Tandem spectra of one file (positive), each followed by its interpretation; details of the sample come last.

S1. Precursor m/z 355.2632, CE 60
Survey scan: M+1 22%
strong (>30%): 67.055 [C5H7+] 79.055 [C6H7+] 81.071 [C6H9+] 91.055 [C7H7+] 93.070 [C7H9+] 95.086 [C7H11+] 105.070 [C8H9+] 107.086 [C8H11+] 119.086 [C9H11+] 131.085 145.102 [C11H13+] 159.117 [C12H15+ (C12H20O2 lost)] 355.263 [precursor]
medium (5-30%): 55.055 [C4H7+] 117.070 [C9H9+] 121.102 [C9H13+] 129.070 [C10H9+] 133.101 [C10H13+] 143.085 [C11H11+] 147.117 [C11H15+] 157.101 337.253
Result: Ion formula C24H35O2+; adduct and structure open. Retention 5.6 min.

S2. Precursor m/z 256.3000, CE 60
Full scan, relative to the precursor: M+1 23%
strong (>30%): 60.082 [C3H10N+ (C14H28 lost)] 256.300 [precursor]
medium (5-30%): 57.071 [C4H9+ (C13H29N lost)] 58.066 [C3H8N+ (C14H30 lost)]
weak (<5%): 71.086 [C5H11+ (C12H27N lost)]
Result: Trimethyltetradecylammonium, CCCCCCCCCCCCCC[N+](C)(C)C or a close isomer (C17H38N, [M]+). Retention 5.9 min.
Possible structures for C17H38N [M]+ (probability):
  0.94 Trimethyltetradecylammonium, CCCCCCCCCCCCCC[N+](C)(C)C
  0.06 not listed

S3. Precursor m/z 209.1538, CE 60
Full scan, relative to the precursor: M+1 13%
strong (>30%): 57.071 [C4H9+ (C9H12O2 lost)] 209.154 [precursor]
medium (5-30%): 55.055 [C4H7+ (C9H14O2 lost)] 68.998 [C3HO2+ (C10H20 lost)] 69.071 [C5H9+ (C8H12O2 lost)] 83.050 [C5H7O+ (C8H14O lost)] 107.086 [C8H11+ (C5H10O2 lost)] 117.960 118.968 125.097 [C8H13O+ (C5H8O lost)] 153.091 [C9H13O2+ (C4H8 lost)]
weak (<5%): 59.931 67.055 [C5H7+ (C8H14O2 lost)] 69.034 [C4H5O+ (C9H16O lost)] 79.055 [C6H7+ (C7H14O2 lost)] 81.070 [C6H9+ (C7H12O2 lost)] 83.086 [C6H11+ (C7H10O2 lost)] 84.961 91.055 [C7H7+ (C6H14O2 lost)] 93.070 [C7H9+ (C6H12O2 lost)] 97.029 [C5H5O2+ (C8H16 lost)] 135.970
Result: Ion formula C13H21O2+; adduct and structure open. Retention 6.5 min.

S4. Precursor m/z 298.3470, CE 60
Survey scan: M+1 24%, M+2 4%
strong (>30%): 57.071 [C4H9+] 186.222 298.347 [precursor]
medium (5-30%): 55.055 [C4H7+] 67.055 69.071 [C5H9+] 71.086 [C5H11+] 81.071 93.070 95.086 102.128 [C6H16N+ (C14H28 lost)]
weak (<5%): 55.935 79.055 83.086 [C6H11+] 85.102 [C6H13+] 91.055 97.102 [C7H13+] 105.070 109.102 114.962 119.086 130.939
Result: Ion formula C20H44N+; adduct and structure open. Retention 5.9 min.

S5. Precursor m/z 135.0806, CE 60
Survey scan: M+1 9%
strong (>30%): 91.055 [C7H7+ (C2H4O lost)] 105.070 [C8H9+ (CH2O lost)] 107.086 [C8H11+ (CO lost)]
medium (5-30%): 65.039 [C5H5+ (C4H6O lost)] 71.030 79.055 [C6H7+ (C3H4O lost)] 109.065 [C7H9O+ (C2H2 lost)] 119.061 135.081 [precursor]
weak (<5%): 80.035 92.058 95.050 108.089
Result: Likely formula C9H10O ([M+H]+, ion C9H11O+). Likely class: Benzene and substituted derivatives. Retention 5.7 min.
Possible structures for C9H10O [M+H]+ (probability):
  0.10 3,4-Dimethylbenzaldehyde, Cc1ccc(C=O)cc1C
  0.10 2,4-Dimethylbenzaldehyde, Cc1ccc(C=O)c(C)c1
  0.80 not listed

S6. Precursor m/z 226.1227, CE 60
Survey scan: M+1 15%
strong (>30%): 91.055 [C7H7+ (C8H9NO lost)]
medium (5-30%): 65.039 [C5H5+ (C10H11NO lost)] 116.972
weak (<5%): 57.936 117.980
Result: Ion formula C15H16NO+; adduct and structure open. Likely class: Benzene and substituted derivatives. Retention 5.6 min.

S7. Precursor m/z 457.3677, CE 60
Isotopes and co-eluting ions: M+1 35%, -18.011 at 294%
strong (>30%): 55.055 [C4H7+] 67.055 [C5H7+] 79.055 [C6H7+] 81.071 [C6H9+] 91.055 [C7H7+] 93.071 [C7H9+] 95.050 [C6H7O+] 95.086 [C7H11+] 105.070 [C8H9+] 107.086 [C8H11+] 109.102 [C8H13+] 119.086 [C9H11+] 121.102 [C9H13+] 131.086 [C10H11+] 133.102 [C10H13+] 145.102 [C11H13+] 147.117 [C11H15+] 149.132 [C11H17+]
medium (5-30%): 69.071 [C5H9+] 117.070 [C9H9+] 135.117 [C10H15+] 159.117 [C12H15+]
Result: Likely formula C30H48O3 ([M+H]+, ion C30H49O3+). Retention 6.1 min.

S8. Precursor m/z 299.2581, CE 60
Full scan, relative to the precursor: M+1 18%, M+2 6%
strong (>30%): 57.071 [C4H9+] 71.086 [C5H11+] 299.258 [precursor]
medium (5-30%): 55.055 [C4H7+] 55.935 57.034 [C3H5O+] 67.055 [C5H7+] 69.071 [C5H9+] 79.055 [C6H7+] 81.071 [C6H9+] 83.086 [C6H11+] 85.102 [C6H13+] 95.086 [C7H11+] 109.101 [C8H13+ (C10H22O3 lost)] 114.962 119.086 [C9H11+ (C9H24O3 lost)] 130.939 186.222 187.001 225.887 228.841
weak (<5%): 157.960
Result: Ion formula C18H35O3+; adduct and structure open. Retention 6.6 min.

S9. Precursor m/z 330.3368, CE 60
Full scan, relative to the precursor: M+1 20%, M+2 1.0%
strong (>30%): 70.066 330.337 [precursor]
medium (5-30%): 57.071 [C4H9+] 73.029 [C3H5O2+] 88.076 102.092 106.087
weak (<5%): 58.066 59.050 71.086 [C5H11+] 74.061 76.923 89.955 98.984 169.117 312.326
Result: Ion formula C20H44NO2+; adduct and structure open. Retention 6.2 min.

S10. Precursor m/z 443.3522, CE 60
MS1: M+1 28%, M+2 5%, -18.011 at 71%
strong (>30%): 55.055 [C4H7+] 67.055 [C5H7+] 79.055 [C6H7+] 81.071 [C6H9+] 91.055 [C7H7+] 93.070 [C7H9+] 95.086 [C7H11+] 97.065 [C6H9O+] 105.070 [C8H9+] 107.086 [C8H11+] 109.102 [C8H13+] 119.086 [C9H11+] 121.101 [C9H13+] 133.101 [C10H13+] 145.101 [C11H13+] 159.117 [C12H15+]
medium (5-30%): 69.071 [C5H9+] 131.086 [C10H11+] 147.117 [C11H15+] 157.101 [C12H13+] 177.164 [C13H21+] 189.163
Result: Ion formula C29H47O3+; adduct and structure open. Retention 6.3 min.

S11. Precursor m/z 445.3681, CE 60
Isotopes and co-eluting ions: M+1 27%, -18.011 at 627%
strong (>30%): 67.055 [C5H7+] 79.055 [C6H7+] 81.070 [C6H9+] 91.055 [C7H7+] 93.070 [C7H9+] 95.086 [C7H11+] 105.070 [C8H9+] 107.086 [C8H11+] 119.086 [C9H11+] 145.101 [C11H13+]
medium (5-30%): 54.952 55.055 [C4H7+] 64.092 68.101 85.029 [C4H5O2+] 133.102 [C10H13+] 219.174 379.009
Result: Ion formula C29H49O3+; adduct and structure open. Retention 6.6 min.

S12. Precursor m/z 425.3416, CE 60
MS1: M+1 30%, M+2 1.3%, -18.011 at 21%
strong (>30%): 55.055 [C4H7+] 67.055 [C5H7+] 79.055 [C6H7+] 81.071 [C6H9+] 91.055 [C7H7+] 93.071 [C7H9+] 95.086 [C7H11+] 105.070 [C8H9+] 107.086 [C8H11+] 119.086 [C9H11+] 131.086 [C10H11+] 133.101 [C10H13+] 145.102 [C11H13+] 159.117 [C12H15+]
medium (5-30%): 69.071 [C5H9+] 97.065 [C6H9O+] 109.102 [C8H13+] 117.071 [C9H9+] 121.102 [C9H13+] 143.086 [C11H11+] 147.117 [C11H15+] 285.242
Result: Ion formula C29H45O2+; adduct and structure open. Retention 5.8 min.

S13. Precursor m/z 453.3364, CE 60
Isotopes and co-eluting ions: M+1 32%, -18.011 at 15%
strong (>30%): 67.055 [C5H7+] 79.055 [C6H7+] 81.071 [C6H9+] 91.055 [C7H7+] 93.071 [C7H9+] 95.086 [C7H11+] 105.070 [C8H9+] 107.086 [C8H11+] 109.102 [C8H13+] 117.070 [C9H9+] 119.086 [C9H11+] 131.086 [C10H11+] 145.101 [C11H13+]
medium (5-30%): 55.055 [C4H7+] 95.050 [C6H7O+] 121.102 [C9H13+] 129.070 [C10H9+] 133.102 [C10H13+] 143.086 [C11H11+] 147.117 [C11H15+] 159.117 [C12H15+] 161.133 [C12H17+]
Result: Ion formula C30H45O3+; adduct and structure open. Retention 5.9 min.

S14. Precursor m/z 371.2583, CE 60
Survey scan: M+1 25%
strong (>30%): 67.055 [C5H7+] 79.055 [C6H7+] 81.071 [C6H9+] 105.071 [C8H9+] 145.101 [C11H13+] 147.117 [C11H15+] 325.253 [C23H33O+ (CH2O2 lost)]
medium (5-30%): 55.055 [C4H7+] 91.055 [C7H7+] 93.070 [C7H9+] 95.086 [C7H11+] 128.062 [C10H8+•] 131.086 [C10H11+] 155.086 [C12H11+] 157.102 [C12H13+] 199.148 [C15H19+ (C9H16O3 lost)] 213.164 [C16H21+ (C8H14O3 lost)] 226.853 281.289
Result: Ion formula C24H35O3+; adduct and structure open. Retention 6.2 min.

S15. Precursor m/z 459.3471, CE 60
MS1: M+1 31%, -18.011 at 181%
strong (>30%): 55.055 [C4H7+] 67.055 [C5H7+] 79.055 [C6H7+] 81.071 [C6H9+] 91.055 [C7H7+] 93.070 [C7H9+] 95.086 [C7H11+] 105.070 [C8H9+] 107.086 [C8H11+] 109.102 [C8H13+] 119.086 [C9H11+] 121.101 [C9H13+] 133.101 [C10H13+] 145.102 [C11H13+] 159.117 [C12H15+]
medium (5-30%): 69.071 [C5H9+] 131.086 [C10H11+] 147.117 [C11H15+] 173.133 [C13H17+] 175.148 177.164 [C13H21+] 187.148
Result: Ion formula C29H47O4+; adduct and structure open. Retention 6.3 min.

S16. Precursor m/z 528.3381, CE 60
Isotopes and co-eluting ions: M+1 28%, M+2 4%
strong (>30%): 59.050 [C3H7O+] 73.029 [C3H5O2+] 87.045 [C4H7O2+]
medium (5-30%): 57.034 [C3H5O+] 89.060 [C4H9O2+]
weak (<5%): 144.081
Result: Likely formula C24H46O11 ([M+NH4]+, ion C24H50NO11+). Retention 6.1 min.

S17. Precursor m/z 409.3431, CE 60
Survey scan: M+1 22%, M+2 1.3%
strong (>30%): 84.082 [C5H10N+]
medium (5-30%): 56.050 [C3H6N+] 67.055 [C5H7+]
weak (<5%): 55.055 79.055 81.071 [C6H9+] 91.055 95.086 130.087 [C6H12NO2+]
Result: Likely formula C24H44N2O3 ([M+H]+, ion C24H45N2O3+). Retention 6.1 min.

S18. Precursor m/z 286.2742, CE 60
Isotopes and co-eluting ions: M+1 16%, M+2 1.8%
strong (>30%): 55.055 [C4H7+] 56.050 [C3H6N+] 57.071 [C4H9+] 60.045 [C2H6NO+] 67.055 [C5H7+] 240.268 256.263 268.264 [C17H34NO+ (H2O lost)] 286.274 [precursor]
medium (5-30%): 55.935 69.071 [C5H9+] 70.066 [C4H8N+] 71.086 [C5H11+] 73.029 [C3H5O2+] 77.951 81.071 [C6H9+] 86.061 [C4H8NO+] 95.086 [C7H11+ (C10H25NO2 lost)] 97.102 [C7H13+ (C10H23NO2 lost)] 191.128 203.880
Result: Ion formula C17H36NO2+; adduct and structure open. Retention 5.5 min.

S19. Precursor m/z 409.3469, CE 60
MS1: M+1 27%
strong (>30%): 55.055 [C4H7+] 81.071 [C6H9+] 91.055 [C7H7+] 93.070 [C7H9+] 95.086 [C7H11+] 105.070 [C8H9+] 107.086 [C8H11+] 119.086 [C9H11+]
medium (5-30%): 67.055 [C5H7+] 69.071 [C5H9+] 79.055 [C6H7+] 109.102 [C8H13+] 121.102 [C9H13+] 123.116 131.086 [C10H11+] 133.102 [C10H13+] 135.117 [C10H15+] 145.101 [C11H13+] 159.117 [C12H15+] 173.132 175.148 [C13H19+] 189.199
Result: Ion formula C29H45O+; adduct and structure open. Retention 6.7 min.

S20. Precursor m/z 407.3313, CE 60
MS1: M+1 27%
strong (>30%): 55.055 [C4H7+] 67.055 [C5H7+] 79.055 [C6H7+] 81.071 [C6H9+] 91.055 [C7H7+] 95.086 [C7H11+] 105.070 [C8H9+] 107.086 [C8H11+] 119.086 [C9H11+]
medium (5-30%): 57.071 [C4H9+] 93.070 [C7H9+] 109.102 [C8H13+] 121.102 [C9H13+] 133.102 [C10H13+] 141.846 143.086 [C11H11+] 157.102 [C12H13+] 159.117 [C12H15+] 171.117 [C13H15+] 401.711 407.329 [precursor]
Result: Ion formula C29H43O+; adduct and structure open. Retention 6.5 min.

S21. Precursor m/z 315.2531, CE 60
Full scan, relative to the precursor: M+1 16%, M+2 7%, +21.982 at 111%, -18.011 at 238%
strong (>30%): 55.055 [C4H7+] 67.055 [C5H7+] 69.071 [C5H9+] 79.055 [C6H7+] 81.071 [C6H9+] 95.086 [C7H11+]
medium (5-30%): 83.086 [C6H11+] 91.006 91.055 [C7H7+] 93.070 [C7H9+] 104.124 105.071 [C8H9+] 107.086 [C8H11+] 109.101 [C8H13+] 121.102 [C9H13+ (C9H22O4 lost)] 133.102 [C10H13+ (C8H22O4 lost)] 135.116 219.807 261.222 [C18H29O+ (3 H2O lost)] 279.232 [C18H31O2+ (2 H2O lost)]
weak (<5%): 97.065 [C6H9O+]
Result: Likely formula C18H34O4 ([M+H]+, ion C18H35O4+). Retention 5.7 min.

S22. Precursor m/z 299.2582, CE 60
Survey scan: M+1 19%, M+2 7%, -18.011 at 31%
strong (>30%): 55.055 [C4H7+] 67.055 [C5H7+] 69.071 [C5H9+] 81.071 [C6H9+] 83.086 [C6H11+] 95.086 [C7H11+]
medium (5-30%): 57.071 [C4H9+] 79.055 [C6H7+] 91.055 [C7H7+] 93.070 [C7H9+] 97.102 [C7H13+] 105.070 [C8H9+ (C10H26O3 lost)] 107.086 [C8H11+ (C10H24O3 lost)] 109.102 [C8H13+ (C10H22O3 lost)] 111.117 [C8H15+ (C10H20O3 lost)] 114.962 119.086 [C9H11+ (C9H24O3 lost)] 121.101 [C9H13+ (C9H22O3 lost)] 123.117 [C9H15+ (C9H20O3 lost)] 133.101 [C10H13+ (C8H22O3 lost)] 147.117 [C11H15+ (C7H20O3 lost)] 245.227 [C18H29+ (3 H2O lost)]
Result: Ion formula C18H35O3+; adduct and structure open. Retention 5.7 min.

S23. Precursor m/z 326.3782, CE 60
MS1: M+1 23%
strong (>30%): 57.071 [C4H9+] 326.378 [precursor]
medium (5-30%): 71.086 [C5H11+] 98.985 102.128 [C6H16N+] 214.253 [C14H32N+ (C8H16 lost)]
weak (<5%): 55.055 [C4H7+] 69.070 74.938 106.066 115.965 118.065 303.924
Result: Ion formula C22H48N+; adduct and structure open. Retention 6.6 min.

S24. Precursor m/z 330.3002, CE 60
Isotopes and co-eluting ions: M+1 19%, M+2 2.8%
strong (>30%): 60.045 [C2H6NO+] 74.061 [C3H8NO+]
medium (5-30%): 55.055 [C4H7+] 56.050 [C3H6N+] 57.071 [C4H9+] 67.055 [C5H7+]
weak (<5%): 73.029 [C3H5O2+]
Result: Ion formula C19H40NO3+; adduct and structure open. Retention 5.8 min.

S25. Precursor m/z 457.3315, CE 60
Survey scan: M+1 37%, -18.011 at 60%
strong (>30%): 55.055 [C4H7+] 67.055 [C5H7+] 79.055 [C6H7+] 81.071 [C6H9+] 91.055 [C7H7+] 93.070 [C7H9+] 95.086 [C7H11+] 105.070 [C8H9+] 107.086 [C8H11+] 117.070 [C9H9+] 119.086 [C9H11+] 121.101 [C9H13+] 133.101 [C10H13+] 135.117 [C10H15+] 143.086 [C11H11+] 145.101 [C11H13+] 159.117 [C12H15+]
medium (5-30%): 84.081 95.050 [C6H7O+] 97.065 [C6H9O+] 109.101 [C8H13+] 129.070 [C10H9+]
Result: Formula only (level 4): ion C29H45O4+; adduct uncertain. Retention 5.8 min.

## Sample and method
Source: Rattus norvegicus
Acquired on: Thermo Q Exactive Orbitrap
Sample metadata: time: 2 weeks; health: CCl4-induced liver fibrosis; material: feces; treatment: normal saline (CCl4 model control); sample source: normal saline
Study: Bashaga Mongolian medicine anti-liver based on ' intestinal flora-tryptophan metabolism-liver axis ' Study on the mechanism of fiber action
